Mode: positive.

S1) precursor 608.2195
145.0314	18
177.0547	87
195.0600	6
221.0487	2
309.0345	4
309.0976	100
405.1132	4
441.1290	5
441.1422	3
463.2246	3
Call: C25H38NO16+; most likely C25H34O16 as [M+NH4]+. No structure assigned. Confidence 0.99. Elutes at 6.0 min.
Chance of each structure for C25H34O16 [M+NH4]+: COc1cc(C=CC(=O)OCC2OC(OC3C(O)COC(OC(CO)C(O)C(O)C=O)C3O)C(O)C2O)ccc1O (5%); COc1cc(C=CC(=O)OCC2OC(OC3C(O)COC(OC4COC(O)C(O)C4O)C3O)C(O)C2O)ccc1O (5%); not listed (90%)
Fragment ions: 177.0547: C10H9O3+; 309.0976: C15H17O7+

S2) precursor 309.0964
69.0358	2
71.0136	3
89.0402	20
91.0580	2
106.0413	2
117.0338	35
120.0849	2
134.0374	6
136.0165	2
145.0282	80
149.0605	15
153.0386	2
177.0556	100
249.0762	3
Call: Composition C15H17O7+; not identified further. Possibly formed in the source. Confidence 0.99. Elutes at 5.9 min.
Fragment ions: 117.0338: C8H5O+; 145.0282: C9H5O2+; 149.0605: C9H9O2+; 177.0556: C10H9O3+

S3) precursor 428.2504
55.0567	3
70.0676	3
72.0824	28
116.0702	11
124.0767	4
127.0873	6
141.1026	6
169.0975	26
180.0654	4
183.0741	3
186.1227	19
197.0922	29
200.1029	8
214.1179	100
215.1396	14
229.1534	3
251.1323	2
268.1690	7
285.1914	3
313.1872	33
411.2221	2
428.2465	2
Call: C19H34N5O6+; most likely C19H33N5O6 as [M+H]+. No structure assigned. Confidence 1.00. Elutes at 5.7 min.
Chance of each structure for C19H33N5O6 [M+H]+: CC(C)C(N)C(=O)NC(CC(N)=O)C(=O)NC(C(=O)N1CCCC1C(=O)O)C(C)C (in silico) (10%); CC(C)C(NC(=O)C(N)CC(N)=O)C(=O)NC(C(=O)N1CCCC1C(=O)O)C(C)C (in silico) (6%); not listed (84%)
Fragment ions: 116.0702: C5H10NO2+; 127.0873: C6H11N2O+; 141.1026: C7H13N2O+; 169.0975: C8H13N2O2+; 180.0654: C9H10NO3+; 186.1227: C8H16N3O2+; 197.0922: C9H13N2O3+; 200.1029: C8H14N3O3+; 214.1179: C9H16N3O3+; 215.1396: C10H19N2O3+; 313.1872: C14H25N4O4+; 428.2465: C19H34N5O6+ precursor

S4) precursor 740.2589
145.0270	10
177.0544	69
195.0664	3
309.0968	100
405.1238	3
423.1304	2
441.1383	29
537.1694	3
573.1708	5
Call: C30H46NO20+; most likely C30H42O20 as [M+NH4]+. No structure assigned. Confidence 0.99. Elutes at 5.9 min.
Chance of each structure for C30H42O20 [M+NH4]+: COc1cc(C=CC(=O)OCC2OC(OC3C(OC4OCC(O)C(O)C4O)COC(OC(CO)C(O)C(O)C=O)C3O)C(O)C2O)ccc1O (14%); COc1cc(C=CC(=O)OCC2OC(OC3C(O)COC(OC4COC(O)C(O)C4O)C3O)C(OC3OCC(O)C(O)C3O)C2O)ccc1O (13%); COc1cc(C=CC(=O)OCC2OC(OC3C(O)COC(OC4COC(OC5COC(O)C(O)C5O)C(O)C4O)C3O)C(O)C2O)ccc1O (7%); COc1cc(C=CC(=O)OCC2OC(OC3C(OC4OCC(OC5OCC(O)C(O)C5O)C(O)C4O)COC(O)C3O)C(O)C2O)ccc1O (3%); not listed (63%)
Fragment ions: 177.0544: C10H9O3+; 309.0968: C15H17O7+; 441.1383: C20H25O11+

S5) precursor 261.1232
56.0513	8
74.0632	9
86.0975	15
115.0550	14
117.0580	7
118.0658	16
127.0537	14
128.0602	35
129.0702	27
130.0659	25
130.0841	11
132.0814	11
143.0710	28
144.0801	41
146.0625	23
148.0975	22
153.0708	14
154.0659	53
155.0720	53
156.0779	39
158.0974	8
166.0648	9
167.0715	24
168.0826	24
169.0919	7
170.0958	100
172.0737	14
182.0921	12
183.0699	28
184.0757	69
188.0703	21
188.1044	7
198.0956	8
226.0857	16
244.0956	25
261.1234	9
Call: C14H17N2O3+ fits the precursor and fragments; [M+H]+ of C14H16N2O3. Structure not assigned. Elutes at 6.1 min.
Fragment ions: 86.0975: C5H12N+; 115.0550: C9H7+; 118.0658: C8H8N+; 127.0537: C10H7+; 129.0702: C10H9+; 130.0659: C9H8N+; 132.0814: C9H10N+; 143.0710: C7H11O3+; 144.0801: C10H10N+; 153.0708: C12H9+; 154.0659: C11H8N+; 155.0720: C11H9N+•; 158.0974: C11H12N+; 166.0648: C12H8N+; 167.0715: C9H11O3+; 170.0958: C12H12N+; 184.0757: C12H10NO+; 188.0703: C11H10NO2+; 226.0857: C14H12NO2+; 244.0956: C14H14NO3+; 261.1234: C14H17N2O3+ precursor

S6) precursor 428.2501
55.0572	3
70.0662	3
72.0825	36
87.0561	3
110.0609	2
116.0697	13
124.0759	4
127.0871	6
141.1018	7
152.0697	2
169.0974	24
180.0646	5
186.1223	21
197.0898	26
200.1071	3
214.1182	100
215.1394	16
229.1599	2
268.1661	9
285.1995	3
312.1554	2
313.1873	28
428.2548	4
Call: C19H34N5O6+; most likely C19H33N5O6 as [M+H]+. No structure assigned. Confidence 1.00. Elutes at 5.9 min.
Chance of each structure for C19H33N5O6 [M+H]+: CC(C)C(N)C(=O)NC(CC(N)=O)C(=O)NC(C(=O)N1CCCC1C(=O)O)C(C)C (in silico) (10%); CC(C)C(NC(=O)C(N)CC(N)=O)C(=O)NC(C(=O)N1CCCC1C(=O)O)C(C)C (in silico) (6%); not listed (84%)
Fragment ions: 116.0697: C5H10NO2+; 127.0871: C6H11N2O+; 141.1018: C7H13N2O+; 169.0974: C8H13N2O2+; 180.0646: C9H10NO3+; 186.1223: C8H16N3O2+; 214.1182: C9H16N3O3+; 215.1394: C10H19N2O3+; 268.1661: C13H22N3O3+; 313.1873: C14H25N4O4+; 428.2548: C19H34N5O6+ precursor

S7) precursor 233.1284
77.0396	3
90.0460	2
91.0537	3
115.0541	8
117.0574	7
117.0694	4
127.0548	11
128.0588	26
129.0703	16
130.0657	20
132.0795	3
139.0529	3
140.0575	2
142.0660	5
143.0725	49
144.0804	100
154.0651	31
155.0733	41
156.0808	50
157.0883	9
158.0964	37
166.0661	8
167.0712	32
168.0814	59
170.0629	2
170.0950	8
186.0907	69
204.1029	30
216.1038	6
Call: C13H17N2O2+; most likely C13H16N2O2 as [M+H]+. No structure assigned. Confidence 1.00. Elutes at 5.9 min.
Fragment ions: 115.0541: C9H7+; 127.0548: C10H7+; 129.0703: C10H9+; 130.0657: C9H8N+; 142.0660: C10H8N+; 143.0725: C10H9N+•; 144.0804: C10H10N+; 154.0651: C11H8N+; 155.0733: C11H9N+•; 156.0808: C11H10N+; 158.0964: C11H12N+; 166.0661: C12H8N+; 168.0814: C12H10N+; 186.0907: C12H12NO+; 204.1029: C12H14NO2+

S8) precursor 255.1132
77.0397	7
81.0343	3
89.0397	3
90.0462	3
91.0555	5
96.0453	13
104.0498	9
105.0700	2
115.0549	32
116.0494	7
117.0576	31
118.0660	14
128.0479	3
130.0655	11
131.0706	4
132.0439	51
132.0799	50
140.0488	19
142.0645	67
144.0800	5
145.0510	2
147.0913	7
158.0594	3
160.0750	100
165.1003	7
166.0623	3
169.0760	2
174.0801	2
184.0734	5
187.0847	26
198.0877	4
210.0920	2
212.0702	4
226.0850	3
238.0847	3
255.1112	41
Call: Composition C15H15N2O2+; not identified further. Likely class: Pyrrolidines. Confidence 1.00. Elutes at 5.9 min.
Fragment ions: 77.0397: C6H5+; 96.0453: C5H6NO+; 104.0498: C7H6N+; 115.0549: C9H7+; 116.0494: C8H6N+; 117.0576: C8H7N+•; 118.0660: C8H8N+; 130.0655: C9H8N+; 132.0439: C8H6NO+; 132.0799: C9H10N+; 140.0488: C10H6N+; 142.0645: C10H8N+; 144.0800: C10H10N+; 147.0913: C9H11N2+; 160.0750: C10H10NO+; 255.1112: C15H15N2O2+ precursor

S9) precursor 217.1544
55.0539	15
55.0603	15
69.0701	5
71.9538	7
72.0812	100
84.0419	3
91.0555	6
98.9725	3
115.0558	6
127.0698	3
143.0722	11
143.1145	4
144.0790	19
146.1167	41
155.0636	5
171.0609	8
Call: C10H21N2O3+; most likely C10H20N2O3 as [M+H]+. No structure assigned. Confidence 0.96. Elutes at 5.8 min.
Chance of each structure for C10H20N2O3 [M+H]+: CCOC(=O)C(NC(=O)C(C)N)C(C)C (in silico) (14%); not listed (86%)
Fragment ions: 55.0539: C4H7+; 69.0701: C5H9+; 72.0812: C4H10N+; 91.0555: C7H7+; 146.1167: C7H16NO2+

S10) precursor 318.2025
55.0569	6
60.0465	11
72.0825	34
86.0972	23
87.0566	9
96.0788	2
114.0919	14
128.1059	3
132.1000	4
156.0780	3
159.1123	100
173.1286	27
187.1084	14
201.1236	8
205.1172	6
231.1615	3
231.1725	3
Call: C14H28N3O5+; most likely C14H27N3O5 as [M+H]+. No structure assigned. Confidence 0.97. Elutes at 5.9 min.
Chance of each structure for C14H27N3O5 [M+H]+: Ser-Val-Leu, CC(C)CC(NC(=O)C(NC(=O)C(N)CO)C(C)C)C(=O)O (12%); Ser-Val-Ile, CCC(C)C(NC(=O)C(NC(=O)C(N)CO)C(C)C)C(=O)O (12%); not listed (76%)
Fragment ions: 86.0972: C5H12N+; 114.0919: C6H12NO+; 159.1123: C7H15N2O2+; 173.1286: C8H17N2O2+; 187.1084: C8H15N2O3+; 201.1236: C9H17N2O3+; 205.1172: C8H17N2O4+

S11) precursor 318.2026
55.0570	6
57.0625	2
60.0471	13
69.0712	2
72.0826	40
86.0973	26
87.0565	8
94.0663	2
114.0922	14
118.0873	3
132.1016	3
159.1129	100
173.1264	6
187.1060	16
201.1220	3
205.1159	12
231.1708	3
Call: C14H28N3O5+; most likely C14H27N3O5 as [M+H]+. No structure assigned. Likely class: Carboxylic acids and derivatives. Confidence 0.98. Elutes at 5.9 min.
Chance of each structure for C14H27N3O5 [M+H]+: Ser-Val-Leu, CC(C)CC(NC(=O)C(NC(=O)C(N)CO)C(C)C)C(=O)O (12%); Ser-Val-Ile, CCC(C)C(NC(=O)C(NC(=O)C(N)CO)C(C)C)C(=O)O (12%); not listed (76%)
Fragment ions: 86.0973: C5H12N+; 87.0565: C3H7N2O+; 114.0922: C6H12NO+; 159.1129: C7H15N2O2+

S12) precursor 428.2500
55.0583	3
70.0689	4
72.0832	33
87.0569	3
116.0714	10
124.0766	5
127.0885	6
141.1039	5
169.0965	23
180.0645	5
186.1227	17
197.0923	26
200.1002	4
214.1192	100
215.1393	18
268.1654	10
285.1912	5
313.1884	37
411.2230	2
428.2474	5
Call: C19H34N5O6+; most likely C19H33N5O6 as [M+H]+. No structure assigned. Likely class: Carboxylic acids and derivatives. Confidence 1.00. Elutes at 5.9 min.
Chance of each structure for C19H33N5O6 [M+H]+: CC(C)C(N)C(=O)NC(CC(N)=O)C(=O)NC(C(=O)N1CCCC1C(=O)O)C(C)C (in silico) (10%); CC(C)C(NC(=O)C(N)CC(N)=O)C(=O)NC(C(=O)N1CCCC1C(=O)O)C(C)C (in silico) (6%); not listed (84%)
Fragment ions: 116.0714: C5H10NO2+; 124.0766: C7H10NO+; 169.0965: C8H13N2O2+; 186.1227: C8H16N3O2+; 197.0923: C9H13N2O3+; 214.1192: C9H16N3O3+; 215.1393: C10H19N2O3+; 268.1654: C13H22N3O3+; 285.1912: C13H25N4O3+; 313.1884: C14H25N4O4+; 428.2474: C19H34N5O6+ precursor

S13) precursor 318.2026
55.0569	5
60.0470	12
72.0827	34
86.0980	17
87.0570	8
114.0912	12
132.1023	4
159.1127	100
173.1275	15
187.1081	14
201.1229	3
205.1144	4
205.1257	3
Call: C14H28N3O5+; most likely C14H27N3O5 as [M+H]+. No structure assigned. Likely class: Carboxylic acids and derivatives. Confidence 0.98. Elutes at 5.9 min.
Chance of each structure for C14H27N3O5 [M+H]+: Ser-Val-Leu, CC(C)CC(NC(=O)C(NC(=O)C(N)CO)C(C)C)C(=O)O (12%); Ser-Val-Ile, CCC(C)C(NC(=O)C(NC(=O)C(N)CO)C(C)C)C(=O)O (12%); not listed (76%)
Fragment ions: 114.0912: C6H12NO+; 159.1127: C7H15N2O2+; 173.1275: C8H17N2O2+; 187.1081: C8H15N2O3+

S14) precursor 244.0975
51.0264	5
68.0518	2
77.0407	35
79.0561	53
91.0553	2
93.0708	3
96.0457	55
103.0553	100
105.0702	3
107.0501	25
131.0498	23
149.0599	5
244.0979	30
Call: Composition C14H14NO3+; not identified further. Confidence 1.00. Elutes at 6.0 min.
Fragment ions: 103.0553: C8H7+; 107.0501: C7H7O+; 131.0498: C9H7O+; 149.0599: C9H9O2+; 244.0979: C14H14NO3+ precursor

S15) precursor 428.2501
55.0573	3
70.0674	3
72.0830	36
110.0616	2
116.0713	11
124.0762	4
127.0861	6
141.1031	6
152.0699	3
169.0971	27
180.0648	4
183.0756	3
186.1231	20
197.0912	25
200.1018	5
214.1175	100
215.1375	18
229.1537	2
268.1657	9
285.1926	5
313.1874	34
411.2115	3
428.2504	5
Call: C19H34N5O6+; most likely C19H33N5O6 as [M+H]+. No structure assigned. Confidence 1.00. Elutes at 5.9 min.
Chance of each structure for C19H33N5O6 [M+H]+: CC(C)C(N)C(=O)NC(CC(N)=O)C(=O)NC(C(=O)N1CCCC1C(=O)O)C(C)C (in silico) (10%); CC(C)C(NC(=O)C(N)CC(N)=O)C(=O)NC(C(=O)N1CCCC1C(=O)O)C(C)C (in silico) (6%); not listed (84%)
Fragment ions: 116.0713: C5H10NO2+; 127.0861: C6H11N2O+; 141.1031: C7H13N2O+; 169.0971: C8H13N2O2+; 180.0648: C9H10NO3+; 186.1231: C8H16N3O2+; 197.0912: C9H13N2O3+; 200.1018: C8H14N3O3+; 214.1175: C9H16N3O3+; 268.1657: C13H22N3O3+; 285.1926: C13H25N4O3+; 313.1874: C14H25N4O4+; 428.2504: C19H34N5O6+ precursor

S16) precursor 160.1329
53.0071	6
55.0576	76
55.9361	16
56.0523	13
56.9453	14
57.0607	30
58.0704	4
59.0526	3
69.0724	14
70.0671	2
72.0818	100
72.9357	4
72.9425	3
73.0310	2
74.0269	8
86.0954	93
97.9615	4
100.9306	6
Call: Composition C8H18NO2+; not identified further. Confidence 1.00. Elutes at 6.1 min.
Fragment ions: 72.0818: C4H10N+; 86.0954: C5H12N+

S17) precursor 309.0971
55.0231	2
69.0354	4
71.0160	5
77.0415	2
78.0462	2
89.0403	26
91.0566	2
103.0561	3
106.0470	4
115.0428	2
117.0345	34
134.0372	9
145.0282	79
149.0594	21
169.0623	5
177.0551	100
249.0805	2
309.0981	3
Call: Composition C15H17O7+; not identified further. Possibly formed in the source. Confidence 0.99. Elutes at 5.9 min.
Fragment ions: 117.0345: C8H5O+; 145.0282: C9H5O2+; 149.0594: C9H9O2+; 177.0551: C10H9O3+; 309.0981: C15H17O7+ precursor

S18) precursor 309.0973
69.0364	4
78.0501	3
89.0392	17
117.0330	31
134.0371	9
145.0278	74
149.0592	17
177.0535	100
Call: Composition C15H17O7+; not identified further. Possibly formed in the source. Confidence 0.99. Elutes at 5.9 min.
Fragment ions: 89.0392: C7H5+; 117.0330: C8H5O+; 145.0278: C9H5O2+; 149.0592: C9H9O2+; 177.0535: C10H9O3+

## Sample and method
Source given for the study: vinegar
Mass spectrometer: Agilent 5977B,  TripleTOF5600
Material: commercial vinegar
Dataset: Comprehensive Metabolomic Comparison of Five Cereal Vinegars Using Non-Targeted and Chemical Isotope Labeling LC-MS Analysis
Keywords: GC-MS, LC-MS
